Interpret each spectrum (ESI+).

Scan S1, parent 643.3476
1. 95.0496 42 = C6H7O+
2. 97.0652 36 = C6H9O+
3. 111.0807 21 = C7H11O+
4. 123.0805 13 = C8H11O+
5. 135.0805 20 = C9H11O+
6. 137.0961 12 = C9H13O+
7. 139.0753 11 = C8H11O2+
8. 149.0961 12 = C10H13O+
9. 161.0961 31 = C11H13O+
10. 175.1117 14 = C12H15O+
11. 177.1273 9 = C12H17O+
12. 187.1115 12 = C13H15O+
13. 189.1273 12 = C13H17O+
14. 203.1432 9 = C14H19O+
15. 241.1584 8 = C17H21O+
16. 259.0964 10 = C15H15O4+
17. 295.1173 11 = C15H19O6+
18. 325.2161 27 = C22H29O2+
19. 445.2740 19 = C30H37O3+
20. 463.2856 25 = C30H39O4+
21. 481.2947 25 = C30H41O5+
22. 541.2958 11 = C35H41O5+
23. 559.3055 34 = C35H43O6+
24. 577.3154 20 = C35H45O7+
25. 589.3146 15 = C36H45O7+
26. 607.3264 32 = C36H47O8+
27. 625.3368 100 = C36H49O9+
28. 643.3469 18 = C36H51O10+ precursor
-> The ion is C36H51O10+. Likely class: Steroids and steroid derivatives. (p = 0.94). Eluted at 5.8 min.

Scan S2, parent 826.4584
1. 69.0704 4
2. 85.0289 28 = C4H5O2+
3. 97.0289 4 = C5H5O2+
4. 107.0858 3
5. 109.1014 6 = C8H13+
6. 125.0961 6 = C8H13O+
7. 127.0390 12 = C6H7O3+
8. 127.1118 14 = C8H15O+
9. 131.0492 6
10. 135.0803 5 = C9H11O+
11. 145.0495 23 = C6H9O4+
12. 147.1166 8 = C11H15+
13. 163.0597 7 = C6H11O5+
14. 175.1118 4
15. 187.1121 4
16. 189.1265 10
17. 263.1793 7 = C20H23+
18. 305.1901 7 = C22H25O+
19. 323.1997 7 = C22H27O2+
20. 341.2104 6 = C22H29O3+
21. 389.2811 9
22. 407.2946 7 = C28H39O2+
23. 425.3036 7
24. 431.2950 4 = C30H39O2+
25. 449.3057 17 = C30H41O3+
26. 467.3154 60 = C30H43O4+
27. 485.3259 100 = C30H45O5+
28. 746.3668 3
-> C42H68NO15+; most likely C42H64O15 as [M+NH4]+. No structure assigned. Likely class: Steroids and steroid derivatives. (p = 0.98). Eluted at 6.0 min.

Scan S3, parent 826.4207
1. 61.9676 6
2. 71.0375 6
3. 85.0287 14 = C4H5O2+
4. 95.0792 5
5. 109.0286 10 = C6H5O2+
6. 113.0962 69 = C7H13O+
7. 127.0391 23 = C6H7O3+
8. 131.0493 22
9. 145.0497 8 = C6H9O4+
10. 158.1382 7
11. 167.1064 11 = C10H15O2+
12. 175.1115 7 = C12H15O+
13. 189.1276 13 = C13H17O+
14. 217.1572 9
15. 231.0493 13 = C9H11O7+
16. 315.7046 6
17. 405.2822 8
18. 423.2866 11
19. 441.3016 10 = C28H41O4+
20. 447.9851 6
21. 465.2968 35
22. 467.3170 8 = C30H43O4+
23. 483.3103 100 = C30H43O5+
24. 485.3308 11 = C23H49O10+
25. 501.3196 48 = C30H45O6+
26. 601.4272 8
27. 688.6763 9
28. 747.7246 8
-> C41H64NO16+; most likely C41H60O16 as [M+NH4]+. No structure assigned. Likely class: Steroids and steroid derivatives. (p = 0.95). Eluted at 6.4 min.

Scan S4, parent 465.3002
1. 83.0498 8 = C5H7O+
2. 95.0497 9 = C6H7O+
3. 107.0856 5 = C8H11+
4. 109.1015 4 = C8H13+
5. 121.1014 5 = C9H13+
6. 123.0806 32 = C8H11O+
7. 135.0803 6 = C9H11O+
8. 145.1011 4 = C11H13+
9. 147.1166 12 = C11H15+
10. 149.0962 5 = C10H13O+
11. 163.1118 4 = C11H15O+
12. 171.1165 5 = C13H15+
13. 189.1272 18 = C13H17O+
14. 213.1277 4 = C15H17O+
15. 215.1428 5 = C15H19O+
16. 231.1381 7 = C15H19O2+
17. 263.1799 7 = C20H23+
18. 281.1904 5 = C20H25O+
19. 289.0595 6
20. 293.2255 4 = C22H29+
21. 305.1901 5 = C22H25O+
22. 323.1992 6
23. 387.2658 4
24. 405.2789 19 = C28H37O2+
25. 423.2901 13 = C28H39O3+
26. 429.2777 6 = C30H37O2+
27. 447.2893 26 = C30H39O3+
28. 465.2997 100 = C30H41O4+ precursor
-> The ion is C30H41O4+. Likely class: Steroids and steroid derivatives. (p = 1.00). Eluted at 5.8 min.

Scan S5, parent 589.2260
1. 52.0429 1
2. 82.9371 1
3. 98.1183 1
4. 111.0445 1
5. 131.0492 10
6. 132.0527 1
7. 135.0821 1
8. 147.0437 3 = C9H7O2+
9. 148.0468 1
10. 246.0782 1
11. 249.1101 1
12. 297.1303 2 = C13H22NaO6+
13. 315.0838 2 = C15H16NaO6+
14. 340.0395 1
15. 458.4464 1
16. 497.1396 2
17. 515.1521 43 = C24H28NaO11+
18. 517.1708 1
19. 545.2009 1
20. 559.2105 1
21. 571.2152 3 = C28H36NaO11+
22. 589.2251 100 = C28H38NaO12+ precursor
-> C28H38NaO12+; most likely C28H38O12 as [M+Na]+. No structure assigned. (p = 0.94). Eluted at 5.5 min.

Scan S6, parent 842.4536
1. 69.0705 8 = C5H9+
2. 85.0290 67 = C4H5O2+
3. 97.0288 14 = C5H5O2+
4. 113.0965 50 = C7H13O+
5. 127.0390 25 = C6H7O3+
6. 131.0493 19
7. 145.0494 56 = C6H9O4+
8. 147.0441 11 = C9H7O2+
9. 147.1166 9 = C11H15+
10. 163.0602 13 = C6H11O5+
11. 167.1070 11 = C10H15O2+
12. 175.1118 12 = C12H15O+
13. 189.1271 26 = C13H17O+
14. 199.1483 12 = C15H19+
15. 215.1431 7 = C15H19O+
16. 241.1584 21 = C17H21O+
17. 259.1693 20 = C17H23O2+
18. 309.2206 10 = C22H29O+
19. 351.2335 9 = C24H31O2+
20. 405.2805 18 = C28H37O2+
21. 423.2881 21 = C28H39O3+
22. 439.2838 14 = C28H39O4+
23. 441.2985 20
24. 447.2892 23 = C30H39O3+
25. 465.2999 86 = C30H41O4+
26. 483.3107 100 = C30H43O5+
27. 501.3214 35 = C30H45O6+
28. 746.3025 11
-> C42H68NO16+; most likely C42H64O16 as [M+NH4]+. No structure assigned. Likely class: Steroids and steroid derivatives. (p = 0.99). Eluted at 5.7 min.

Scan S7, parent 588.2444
1. 83.0496 1
2. 103.0546 3
3. 111.0444 2
4. 131.0492 100
5. 147.0437 2
6. 248.1283 3
7. 250.1081 2
8. 259.0962 2
9. 266.1384 3
10. 276.1230 12 = C15H18NO4+
11. 277.1068 12 = C15H17O5+
12. 294.1342 3
13. 312.1442 9 = C15H22NO6+
-> The ion is C30H38NO11+. (p = 0.97). Eluted at 6.0 min.

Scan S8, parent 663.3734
1. 85.0290 7 = C4H5O2+
2. 95.0858 11 = C7H11+
3. 113.0964 100 = C7H13O+
4. 123.0807 9 = C8H11O+
5. 131.0492 8
6. 139.1117 5 = C9H15O+
7. 141.0909 6 = C8H13O2+
8. 145.1007 5 = C11H13+
9. 147.1172 5 = C11H15+
10. 149.0963 8 = C10H13O+
11. 167.1069 13 = C10H15O2+
12. 175.1122 7 = C12H15O+
13. 185.1171 4 = C10H17O3+
14. 187.1115 5 = C13H15O+
15. 189.1272 18 = C13H17O+
16. 217.1579 4
17. 223.1483 5 = C17H19+
18. 235.1694 6 = C15H23O2+
19. 241.1583 5 = C17H21O+
20. 259.1700 5 = C17H23O2+
21. 281.1894 4 = C20H25O+
22. 371.1475 7
23. 405.2795 9 = C28H37O2+
24. 423.2897 11 = C28H39O3+
25. 441.2999 12 = C28H41O4+
26. 447.2889 13
27. 465.2991 30 = C30H41O4+
28. 483.3107 35 = C30H43O5+
-> The ion is C36H55O11+. Likely class: Steroids and steroid derivatives. (p = 0.99). Eluted at 6.2 min.

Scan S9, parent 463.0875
1. 95.0495 2
2. 161.0961 2
3. 231.1014 1
4. 287.0548 100 = C15H11O6+
5. 301.0704 11 = C16H13O6+
6. 419.2583 1
7. 421.2202 1
8. 422.2224 9
9. 445.2730 2
10. 463.0869 60 = C21H19O12+ precursor
-> The ion is C21H19O12+. Likely class: Flavonoids. (p = 0.97). Eluted at 5.6 min.

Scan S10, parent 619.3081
1. 72.0816 18 = C4H10N+
2. 74.0607 19 = C3H8NO+
3. 143.1180 14 = C7H15N2O+
4. 162.0911 49 = C10H12NO+
5. 171.1134 27 = C8H15N2O2+
6. 173.0921 40 = C7H13N2O3+
7. 189.1235 47 = C8H17N2O3+
8. 190.0862 71 = C11H12NO2+
9. 224.1030 16 = C10H14N3O3+
10. 242.1135 20 = C10H16N3O4+
11. 259.1074 39 = C14H15N2O3+
12. 262.1414 13
13. 272.1597 26
14. 316.1288 13 = C16H18N3O4+
15. 332.1596 29
16. 342.1452 82 = C18H20N3O4+
17. 360.1552 100 = C18H22N3O5+
18. 361.2084 20 = C15H29N4O6+
19. 378.1665 15 = C18H24N3O6+
20. 412.2195 38 = C18H30N5O6+
21. 413.1831 69
22. 430.2285 21 = C18H32N5O7+
23. 431.1929 75 = C21H27N4O6+
24. 449.2039 52 = C21H29N4O7+
25. 502.2303 15 = C24H32N5O7+
26. 545.1613 34
27. 548.2742 17 = C26H38N5O8+
28. 601.2264 17
-> C29H43N6O9+; most likely C29H42N6O9 as [M+H]+. No structure assigned. Likely class: Peptidomimetics. (p = 0.99). Eluted at 6.2 min.

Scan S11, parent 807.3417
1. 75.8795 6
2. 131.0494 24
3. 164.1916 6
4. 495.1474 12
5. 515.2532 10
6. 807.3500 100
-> Unassigned. Eluted at 6.3 min.

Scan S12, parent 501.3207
1. 69.0706 7 = C5H9+
2. 95.0859 15 = C7H11+
3. 97.0651 4 = C6H9O+
4. 111.0443 5 = C6H7O2+
5. 113.0963 100 = C7H13O+
6. 123.0805 11 = C8H11O+
7. 139.1118 4 = C9H15O+
8. 141.0909 12 = C8H13O2+
9. 145.1011 4
10. 147.1166 5
11. 149.0961 12 = C10H13O+
12. 163.1118 9 = C11H15O+
13. 167.1066 20 = C10H15O2+
14. 175.1115 6 = C12H15O+
15. 185.1174 11 = C10H17O3+
16. 189.1274 14 = C13H17O+
17. 215.1429 4 = C15H19O+
18. 241.1590 7 = C17H21O+
19. 259.1695 6
20. 317.2103 4 = C20H29O3+
21. 335.2227 5 = C20H31O4+
22. 405.2787 6
23. 409.2364 6
24. 423.2894 6
25. 447.2896 9 = C30H39O3+
26. 465.2998 22 = C30H41O4+
27. 483.3104 42 = C30H43O5+
28. 501.3222 10 = C30H45O6+ precursor
-> Level 3: related to the [M+H-H2O]+ ion of Cucurbitacin IIb, CC(C)(O)CCC(=O)C(C)(O)C1C(O)CC2(C)C3CC=C4C(CC(O)C(O)C4(C)C)C3(C)C(=O)CC12C, with -H2 (-2.0157 Da). That gives C30H45O6+. The link is tentative. Eluted at 6.3 min.

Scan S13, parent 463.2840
1. 67.0550 6 = C5H7+
2. 95.0496 23 = C6H7O+
3. 107.0860 5 = C8H11+
4. 119.0857 6 = C9H11+
5. 133.1012 8 = C10H13+
6. 159.1168 18 = C12H15+
7. 161.0961 57 = C11H13O+
8. 161.1324 11 = C12H17+
9. 163.1118 6 = C11H15O+
10. 171.1164 7 = C13H15+
11. 175.1117 9 = C12H15O+
12. 185.1323 6 = C14H17+
13. 187.1115 9 = C13H15O+
14. 187.1481 6 = C14H19+
15. 189.1274 13 = C13H17O+
16. 211.1482 6 = C16H19+
17. 215.1432 6 = C15H19O+
18. 229.1587 10 = C16H21O+
19. 231.1017 27 = C14H15O3+
20. 241.1585 7 = C17H21O+
21. 257.1536 11 = C17H21O2+
22. 287.0549 29
23. 403.2632 11 = C28H35O2+
24. 417.2788 7 = C29H37O2+
25. 419.2575 16 = C28H35O3+
26. 421.2739 13 = C28H37O3+
27. 445.2728 21 = C30H37O3+
28. 463.2842 100 = C30H39O4+ precursor
-> The ion is C30H39O4+. (p = 0.90). Eluted at 6.1 min.

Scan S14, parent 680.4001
1. 69.0705 9 = C5H9+
2. 95.0860 9 = C7H11+
3. 113.0963 58 = C7H13O+
4. 123.0806 10 = C8H11O+
5. 141.0910 9 = C8H13O2+
6. 147.1167 13 = C11H15+
7. 149.0960 15 = C10H13O+
8. 163.1116 13 = C11H15O+
9. 167.1064 10 = C10H15O2+
10. 175.1119 16 = C12H15O+
11. 189.1273 42 = C13H17O+
12. 199.1481 24 = C15H19+
13. 215.1432 14 = C15H19O+
14. 217.1584 17 = C15H21O+
15. 241.1585 36 = C17H21O+
16. 259.1692 22 = C17H23O2+
17. 265.1949 9 = C20H25+
18. 351.2318 9 = C24H31O2+
19. 369.2431 11 = C24H33O3+
20. 387.2682 12
21. 405.2788 30
22. 423.2894 22 = C28H39O3+
23. 439.2842 15 = C28H39O4+
24. 441.2999 22 = C28H41O4+
25. 447.2892 28
26. 465.2999 95
27. 483.3104 100 = C30H43O5+
28. 501.3210 22 = C30H45O6+
-> C36H58NO11+; most likely C36H54O11 as [M+NH4]+. No structure assigned. Likely class: Steroids and steroid derivatives. (p = 1.00). Eluted at 6.3 min.
Structure candidates for C36H54O11 [M+NH4]+, most likely first: C=C(C)CCC(=O)C(C)(O)C1C(O)CC2(C)C3CC=C4C(CC(OC5OC(CO)C(O)C(O)C5O)C(=O)C4(C)C)C3(C)C(=O)CC12C (in silico): 7% | CC(C)(O)CCC(=O)C(C)(O)C1CCC2(C)C3CC=C4C(C=C(OC5OC(CO)C(O)C(O)C5O)C(=O)C4(C)C)C3(C)C(=O)CC12C: 5% | none of these: 88%

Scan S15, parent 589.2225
1. 83.0494 1
2. 103.0544 1
3. 111.0442 1
4. 131.0492 31
5. 132.0526 11
6. 147.0438 1
7. 239.0520 1
8. 249.1307 1
9. 250.1081 1
10. 259.0952 1
11. 267.1410 1
12. 276.1221 1
13. 277.1034 2
14. 277.1320 1
15. 278.1109 3
16. 294.1325 1
17. 299.0894 1
18. 312.1440 2
19. 313.1492 2 = C12H25O9+
20. 497.1392 1
21. 515.1522 32 = C24H28NaO11+
22. 571.2144 25 = C28H36NaO11+
23. 589.2247 100 = C28H38NaO12+ precursor
-> C28H38NaO12+; most likely C28H38O12 as [M+Na]+. No structure assigned. (p = 0.95). Eluted at 6.1 min.

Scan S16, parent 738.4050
1. 95.0497 10 = C6H7O+
2. 97.0652 6 = C6H9O+
3. 111.0807 7 = C7H11O+
4. 123.0810 3
5. 137.0959 3
6. 139.0755 6 = C8H11O2+
7. 151.1114 4 = C10H15O+
8. 161.0961 7 = C11H13O+
9. 163.1117 4 = C11H15O+
10. 165.0909 4
11. 175.1118 3 = C12H15O+
12. 189.1274 8 = C13H17O+
13. 231.1026 4 = C14H15O3+
14. 241.1582 4 = C17H21O+
15. 265.1951 3 = C20H25+
16. 307.2062 3 = C22H27O+
17. 325.2158 6 = C22H29O2+
18. 343.2257 4 = C22H31O3+
19. 387.2163 3 = C23H31O5+
20. 403.2634 4 = C28H35O2+
21. 419.2585 3
22. 421.2734 8 = C28H37O3+
23. 437.2672 3
24. 439.2834 5 = C28H39O4+
25. 445.2734 9
26. 463.2841 42
27. 481.2948 100 = C30H41O5+
28. 499.3050 20 = C30H43O6+
-> Cucurbitacin B 2-O-beta-D-glucoside, C38H56O13, [M+NH4]+, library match (level 2). SMILES CC(=O)OC(C)(C)C=CC(=O)C(C)(O)C1C(O)CC2(C)C3CC=C4C(CC(OC5OC(CO)C(O)C(O)C5O)C(=O)C4(C)C)C3(C)C(=O)CC12C Isomers are not excluded. Class: Steroids and steroid derivatives. Eluted at 6.1 min.

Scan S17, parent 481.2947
1. 67.0549 7 = C5H7+
2. 95.0496 42 = C6H7O+
3. 97.0652 12 = C6H9O+
4. 107.0858 4 = C8H11+
5. 109.1012 3 = C8H13+
6. 111.0804 6 = C7H11O+
7. 123.0807 8 = C8H11O+
8. 135.0803 4 = C9H11O+
9. 137.0956 3 = C9H13O+
10. 139.0757 4 = C8H11O2+
11. 145.1013 4 = C11H13+
12. 147.1165 7 = C11H15+
13. 149.0963 3 = C10H13O+
14. 151.1116 5 = C10H15O+
15. 159.1167 4 = C12H15+
16. 161.0951 3
17. 171.1170 3 = C13H15+
18. 189.1274 14 = C13H17O+
19. 229.1589 3 = C16H21O+
20. 265.1949 5 = C20H25+
21. 279.1738 3 = C20H23O+
22. 283.2055 3 = C20H27O+
23. 307.2042 4
24. 325.2163 4 = C22H29O2+
25. 339.1935 3
26. 445.2723 4 = C30H37O3+
27. 463.2852 14 = C30H39O4+
28. 481.2946 100 = C30H41O5+ precursor
-> The ion is C30H41O5+. Likely class: Steroids and steroid derivatives. Possibly formed in the source. (p = 1.00) May be an in-source fragment of S16. Eluted at 6.1 min.

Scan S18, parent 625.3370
1. 67.0549 15 = C5H7+
2. 95.0496 63 = C6H7O+
3. 97.0652 24 = C6H9O+
4. 107.0858 7 = C8H11+
5. 111.0808 12 = C7H11O+
6. 123.0807 9 = C8H11O+
7. 131.0491 7
8. 135.0806 12 = C9H11O+
9. 137.0962 9 = C9H13O+
10. 139.0756 6 = C8H11O2+
11. 149.0962 9 = C10H13O+
12. 159.1166 6 = C12H15+
13. 161.0960 8 = C11H13O+
14. 171.1167 6 = C13H15+
15. 175.1117 9 = C12H15O+
16. 177.1274 8 = C12H17O+
17. 187.1119 12 = C13H15O+
18. 189.1272 7 = C13H17O+
19. 203.1428 5 = C14H19O+
20. 211.1483 8 = C16H19+
21. 315.1950 6 = C20H27O3+
22. 325.2160 15 = C22H29O2+
23. 445.2734 10 = C30H37O3+
24. 463.2839 12 = C30H39O4+
25. 559.3054 26 = C35H43O6+
26. 589.3152 8 = C36H45O7+
27. 607.3258 14 = C36H47O8+
28. 625.3371 100 = C36H49O9+ precursor
-> The ion is C36H49O9+. (p = 0.99). Eluted at 5.8 min.

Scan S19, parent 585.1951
1. 83.0497 14 = C5H7O+
2. 91.0548 1
3. 95.0495 1
4. 103.0546 1
5. 107.0496 2
6. 111.0443 12 = C6H7O2+
7. 119.0493 2
8. 127.0394 1
9. 129.0546 1
10. 131.0492 34
11. 147.0440 100 = C9H7O2+
12. 169.0498 2
13. 171.0804 3
14. 187.0754 1
15. 199.0753 1
16. 213.0908 4
17. 215.0702 1
18. 231.1011 2
19. 257.0805 3
20. 259.0968 3
21. 262.1072 9
22. 263.1106 9
23. 275.0913 12 = C15H15O5+
24. 276.1230 17
25. 277.1264 15
26. 309.0964 2
27. 365.1051 5
28. 423.1437 9 = C24H23O7+
-> The ion is C30H33O12+. (p = 0.99). Eluted at 5.6 min.

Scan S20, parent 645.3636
1. 69.0705 8 = C5H9+
2. 95.0860 19 = C7H11+
3. 107.0854 8 = C8H11+
4. 113.0963 100 = C7H13O+
5. 123.0807 29 = C8H11O+
6. 131.0490 17
7. 135.0807 13 = C9H11O+
8. 139.1120 8 = C9H15O+
9. 141.0912 16 = C8H13O2+
10. 149.0962 20 = C10H13O+
11. 163.1121 6 = C11H15O+
12. 167.1066 24 = C10H15O2+
13. 175.1122 7 = C12H15O+
14. 185.1171 9 = C10H17O3+
15. 187.1114 9 = C13H15O+
16. 189.1281 7 = C13H17O+
17. 225.1484 6 = C13H21O3+
18. 299.2004 10 = C20H27O2+
19. 317.2098 7
20. 335.2219 12 = C20H31O4+
21. 447.2879 15
22. 465.2999 27 = C30H41O4+
23. 483.3125 23 = C30H43O5+
24. 561.3207 12 = C35H45O6+
25. 579.3323 20 = C35H47O7+
26. 609.3447 9 = C36H49O8+
27. 627.3508 16 = C36H51O9+
28. 645.3627 8 = C36H53O10+ precursor
-> The ion is C36H53O10+. Likely class: Steroids and steroid derivatives. (p = 0.96). Eluted at 5.9 min.

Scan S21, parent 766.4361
1. 95.0495 14 = C6H7O+
2. 97.0651 5 = C6H9O+
3. 111.0810 11 = C7H11O+
4. 131.0495 7
5. 137.0959 5 = C9H13O+
6. 139.0757 9 = C8H11O2+
7. 147.0440 6 = C9H7O2+
8. 165.0912 5 = C10H13O2+
9. 175.1119 4 = C12H15O+
10. 189.1278 11 = C13H17O+
11. 208.1170 7
12. 241.1586 6 = C17H21O+
13. 259.1697 5 = C17H23O2+
14. 265.1946 5 = C20H25+
15. 281.1909 4
16. 307.2056 4 = C22H27O+
17. 325.2155 6 = C22H29O2+
18. 387.2185 8 = C23H31O5+
19. 403.2628 5 = C28H35O2+
20. 421.2726 6 = C28H37O3+
21. 437.2682 4 = C28H37O4+
22. 439.2842 7 = C28H39O4+
23. 445.2722 10
24. 463.2848 37
25. 481.2943 100 = C30H41O5+
26. 499.3050 38 = C30H43O6+
27. 622.6352 4
28. 766.4377 28 = C40H64NO13+ precursor
-> C40H64NO13+; most likely C40H60O13 as [M+NH4]+. No structure assigned. Likely class: Steroids and steroid derivatives. (p = 0.91). Eluted at 6.1 min.

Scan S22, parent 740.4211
1. 95.0860 4 = C7H11+
2. 111.0446 3
3. 113.0964 81 = C7H13O+
4. 121.1014 3
5. 123.0806 5 = C8H11O+
6. 131.0493 3
7. 141.0913 8 = C8H13O2+
8. 149.0960 4 = C10H13O+
9. 163.1116 5 = C11H15O+
10. 167.1067 15 = C10H15O2+
11. 175.1117 3
12. 185.1170 7 = C10H17O3+
13. 189.1271 10 = C13H17O+
14. 199.1480 4
15. 241.1603 8 = C17H21O+
16. 259.1685 6 = C17H23O2+
17. 325.2150 3
18. 369.2443 3
19. 387.2147 4
20. 405.2776 11 = C28H37O2+
21. 423.2892 10 = C28H39O3+
22. 439.2838 4 = C28H39O4+
23. 441.2993 11 = C28H41O4+
24. 447.2893 11
25. 465.3005 50
26. 483.3107 100 = C30H43O5+
27. 501.3215 55 = C30H45O6+
28. 663.3729 3
-> C38H62NO13+; most likely C38H58O13 as [M+NH4]+. No structure assigned. Likely class: Steroids and steroid derivatives. (p = 0.97). Eluted at 6.2 min.
Structure candidates for C38H58O13 [M+NH4]+, most likely first: Arvenin II, CC(=O)OC(C)(C)CCC(=O)C(C)(O)C1C(O)CC2(C)C3CC=C4C(CC(OC5OC(CO)C(O)C(O)C5O)C(=O)C4(C)C)C3(C)C(=O)CC12C: 26% | none of these: 74%

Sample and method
Organism: Veronicastrum virginicum
MS platform: Orbitrap Fusion
Study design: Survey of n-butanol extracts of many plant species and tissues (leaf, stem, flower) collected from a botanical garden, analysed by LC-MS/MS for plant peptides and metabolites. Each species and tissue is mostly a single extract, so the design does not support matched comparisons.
Material: flower
Setting: botanical garden, adult live plants
Title: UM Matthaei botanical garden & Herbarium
Keywords: Plant peptides
Accession: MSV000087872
